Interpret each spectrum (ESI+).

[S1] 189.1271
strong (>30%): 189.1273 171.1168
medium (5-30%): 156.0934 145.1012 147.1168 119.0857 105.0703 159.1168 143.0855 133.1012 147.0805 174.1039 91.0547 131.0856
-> Ion formula C13H17O+; adduct and structure open. Confidence 1.00. RT = 7.4 min

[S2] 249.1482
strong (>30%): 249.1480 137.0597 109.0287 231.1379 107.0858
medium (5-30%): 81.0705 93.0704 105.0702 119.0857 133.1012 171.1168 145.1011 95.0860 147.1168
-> Likely formula C15H20O3 ([M+H]+, ion C15H21O3+). Confidence 0.78. RT = 7.4 min

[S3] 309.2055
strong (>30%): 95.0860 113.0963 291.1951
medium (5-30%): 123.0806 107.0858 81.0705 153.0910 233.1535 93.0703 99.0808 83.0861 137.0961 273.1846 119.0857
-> Ion formula C18H29O4+; adduct and structure open. Confidence 0.98. RT = 7.4 min

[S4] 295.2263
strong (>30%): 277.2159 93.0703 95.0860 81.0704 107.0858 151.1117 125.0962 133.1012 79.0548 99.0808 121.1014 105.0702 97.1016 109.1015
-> Ion formula C18H31O3+; adduct and structure open. Confidence 1.00. RT = 7.4 min

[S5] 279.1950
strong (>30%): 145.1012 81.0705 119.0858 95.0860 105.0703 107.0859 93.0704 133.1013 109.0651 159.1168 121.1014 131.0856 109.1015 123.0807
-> Likely formula C17H26O3 ([M+H]+, ion C17H27O3+). Confidence 0.87. RT = 7.5 min

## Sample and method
Source given for the study: environmental samples
Mass spectrometer: Q Exactive
Extract: PPL solid-phase extraction
Material: seawater dissolved organic matter
Setting: sea foam
Dataset: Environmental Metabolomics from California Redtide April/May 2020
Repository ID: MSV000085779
